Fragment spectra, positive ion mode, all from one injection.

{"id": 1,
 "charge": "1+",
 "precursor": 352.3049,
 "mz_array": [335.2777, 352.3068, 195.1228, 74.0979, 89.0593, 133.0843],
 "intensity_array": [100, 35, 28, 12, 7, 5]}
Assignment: Ion C18H42NO5+, likely [M+NH4]+ of C18H38O5; structure open. Class: Organooxygen compounds. Estimated probability 0.92. Observed at 1.2 min.
Ranked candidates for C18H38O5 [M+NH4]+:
  2-[2-[2-(2-decoxyethoxy)ethoxy]ethoxy]ethanol, CCCCCCCCCCOCCOCCOCCOCCO, p=49%
  2-[2-[2-[2-(8-methylnonoxy)ethoxy]ethoxy]ethoxy]ethanol, CC(C)CCCCCCCOCCOCCOCCOCCO, p=4%
  none of these, p=47%
Fragment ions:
  195.1228 C8H19O5+
  335.2777 C18H39O5+
  352.3068 C18H42NO5+ precursor

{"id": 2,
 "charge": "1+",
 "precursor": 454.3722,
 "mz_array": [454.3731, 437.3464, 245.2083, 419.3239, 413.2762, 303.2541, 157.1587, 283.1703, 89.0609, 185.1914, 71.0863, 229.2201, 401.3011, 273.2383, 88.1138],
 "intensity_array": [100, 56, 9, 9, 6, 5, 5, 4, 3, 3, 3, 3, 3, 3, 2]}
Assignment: Ion C23H52NO7+, likely [M+NH4]+ of C23H48O7; structure open. Class: Organooxygen compounds. Estimated probability 0.94. Observed at 1.2 min.
Ranked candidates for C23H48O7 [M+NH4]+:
  CCCCCCCCCCCOCCOCCOCCOCCOCCOCCO, p=38%
  CCCCCCCCCCOCCOCCOCCOCCOCCOCCOC, p=19%
  none of these, p=43%
Fragment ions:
  71.0863 C5H11+
  157.1587 C10H21O+
  437.3464 C23H49O7+
  454.3731 C23H52NO7+ precursor

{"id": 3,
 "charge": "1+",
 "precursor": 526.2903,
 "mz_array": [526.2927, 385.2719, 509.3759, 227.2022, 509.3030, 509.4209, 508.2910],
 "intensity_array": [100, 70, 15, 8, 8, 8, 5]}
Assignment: [M+H]+ of LPE 22:6, C27H44NO7P (rule-based lipid annotation). Observed at 1.3 min.

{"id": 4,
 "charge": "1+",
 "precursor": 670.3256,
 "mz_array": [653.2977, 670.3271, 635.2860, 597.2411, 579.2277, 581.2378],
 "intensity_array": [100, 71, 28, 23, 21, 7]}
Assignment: Ion C32H49N5NaO7S+; neutral C32H49N5O7S, RDBE 11; structure open. Observed at 1.3 min.
Fragment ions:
  581.2378 C28H38N4NaO6S+
  653.2977 C32H46N4NaO7S+
  670.3271 C32H49N5NaO7S+ precursor

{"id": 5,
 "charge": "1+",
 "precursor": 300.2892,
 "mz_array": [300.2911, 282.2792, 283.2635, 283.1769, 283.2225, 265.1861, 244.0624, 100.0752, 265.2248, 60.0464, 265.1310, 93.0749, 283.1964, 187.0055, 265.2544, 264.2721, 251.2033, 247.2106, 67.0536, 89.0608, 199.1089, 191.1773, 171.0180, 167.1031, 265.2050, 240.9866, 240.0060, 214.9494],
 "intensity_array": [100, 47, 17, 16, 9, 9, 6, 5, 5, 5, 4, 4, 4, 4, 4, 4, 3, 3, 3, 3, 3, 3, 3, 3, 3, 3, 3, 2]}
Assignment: Ion formula C18H38NO2+; adduct and structure open. Estimated probability 1.00. Observed at 1.4 min.
Fragment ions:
  67.0536 C5H7+
  100.0752 C5H10NO+
  282.2792 C18H36NO+
  283.2635 C18H35O2+
  300.2911 C18H38NO2+ precursor

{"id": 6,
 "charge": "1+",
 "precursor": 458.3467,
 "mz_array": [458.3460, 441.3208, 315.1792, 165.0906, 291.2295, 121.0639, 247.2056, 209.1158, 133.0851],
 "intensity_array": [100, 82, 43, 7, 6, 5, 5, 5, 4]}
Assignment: Ion C25H48NO6+, likely [M+NH4]+ of C25H44O6; structure open. Class: Benzene and substituted derivatives. Estimated probability 0.99. Observed at 1.5 min.
Ranked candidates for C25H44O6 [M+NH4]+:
  CCCCCCC(C)(C)c1ccc(OCCOCCOCCOCCOCCO)cc1, p=50%
  CCCCCCCCCc1ccc(OCCOCCOCCOCCOCCO)cc1, p=6%
  CCC(C)CCC(CC)c1ccc(OCCOCCOCCOCCOCCO)cc1, p=4%
  CCCCCC(C)(CC)c1ccc(OCCOCCOCCOCCOCCO)cc1, p=4%
  none of these, p=36%
Fragment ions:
  121.0639 C8H9O+
  165.0906 C10H13O2+
  209.1158 C12H17O3+
  247.2056 C17H27O+
  315.1792 C16H27O6+
  441.3208 C25H45O6+
  458.3460 C25H48NO6+ precursor

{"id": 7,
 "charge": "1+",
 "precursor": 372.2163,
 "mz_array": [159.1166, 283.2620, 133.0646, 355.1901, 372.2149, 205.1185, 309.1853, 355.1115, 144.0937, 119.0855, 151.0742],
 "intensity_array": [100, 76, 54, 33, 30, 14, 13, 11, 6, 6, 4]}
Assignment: Ion formula C22H30NO4+; adduct and structure open. Estimated probability 0.93. Observed at 1.6 min.
Fragment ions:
  119.0855 C9H11+
  133.0646 C9H9O+
  151.0742 C9H11O2+
  159.1166 C12H15+
  309.1853 C21H25O2+
  355.1901 C22H27O4+
  372.2149 C22H30NO4+ precursor

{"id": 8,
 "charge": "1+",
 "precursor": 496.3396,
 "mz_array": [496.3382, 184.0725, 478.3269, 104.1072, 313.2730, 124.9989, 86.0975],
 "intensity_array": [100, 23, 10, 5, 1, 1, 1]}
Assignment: lysophosphatidylcholine; LPC 16:0; C24H50NO7P; [M+H]+. Observed at 1.6 min.
Fragment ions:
  104.1072 C5H14NO+
  124.9989 C2H6O4P+
  184.0725 C5H15NO4P+
  313.2730 C19H37O3+
  478.3269 C24H49NO6P+
  496.3382 C24H51NO7P+ precursor

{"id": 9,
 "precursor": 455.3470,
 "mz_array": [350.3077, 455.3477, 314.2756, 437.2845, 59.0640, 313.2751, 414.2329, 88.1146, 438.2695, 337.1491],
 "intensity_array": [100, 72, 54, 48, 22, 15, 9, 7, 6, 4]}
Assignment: No annotation. Observed at 1.6 min.

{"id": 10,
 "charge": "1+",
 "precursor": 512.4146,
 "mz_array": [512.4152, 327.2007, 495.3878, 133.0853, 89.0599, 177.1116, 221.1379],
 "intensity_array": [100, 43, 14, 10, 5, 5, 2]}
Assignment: Ion C26H58NO8+, likely [M+NH4]+ of C26H54O8; structure open. Class: Organooxygen compounds. Estimated probability 0.97. Observed at 1.6 min.
Ranked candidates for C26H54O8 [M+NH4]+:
  Dodecylheptaglycol, CCCCCCCCCCCCOCCOCCOCCOCCOCCOCCOCCO, p=18%
  CCCCCCCCCCC(C)OCCOCCOCCOCCOCCOCCOCCO (in silico), p=7%
  CCCCCCCC(CCCC)OCCOCCOCCOCCOCCOCCOCCO, p=6%
  none of these, p=69%
Fragment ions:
  89.0599 C4H9O2+
  133.0853 C6H13O3+
  177.1116 C8H17O4+
  221.1379 C10H21O5+
  327.2007 C14H31O8+
  495.3878 C26H55O8+
  512.4152 C26H58NO8+ precursor

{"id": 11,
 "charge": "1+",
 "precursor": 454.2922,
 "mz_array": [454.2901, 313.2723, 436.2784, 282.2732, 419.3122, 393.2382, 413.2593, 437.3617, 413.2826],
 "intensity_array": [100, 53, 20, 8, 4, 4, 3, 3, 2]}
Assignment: Fragments are those of a lysophosphatidylethanolamine. Mass fits LPE 16:0, C21H44NO7P, as [M+H]+. Observed at 1.7 min.
Fragment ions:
  313.2723 C19H37O3+
  393.2382 C19H38O6P+
  454.2901 C21H45NO7P+ precursor

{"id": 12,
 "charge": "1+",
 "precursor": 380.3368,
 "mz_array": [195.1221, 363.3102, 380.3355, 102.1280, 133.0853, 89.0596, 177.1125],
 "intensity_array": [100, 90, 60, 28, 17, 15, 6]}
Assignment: Ion formula C20H46NO5+; adduct and structure open. Class: Organooxygen compounds. Estimated probability 0.99. Observed at 1.7 min.
Fragment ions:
  195.1221 C8H19O5+
  363.3102 C20H43O5+
  380.3355 C20H46NO5+ precursor

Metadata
Organism or sample type: Homo sapiens
Study design: Huh-7 (HuH-7 Lok) hepatoma cells with stable overexpression or shRNA knockdown of NAFLD-associated genes (GCKR, PPP1R3B, TM6SF2) were lipid-starved and loaded with oleic acid. Untargeted lipidomics compares each modified line with its vector or non-targeting control.
Time: 24 h
Genotype: PPP1R3B knockdown (shRNA 2640)
Strain: HuH-7 Lok
Treatment: oleic acid 200 uM
Medium: delipidated serum DMEM
Material: cultured hepatoma cells
Method: positive mode QTOF lipidomics
Dataset: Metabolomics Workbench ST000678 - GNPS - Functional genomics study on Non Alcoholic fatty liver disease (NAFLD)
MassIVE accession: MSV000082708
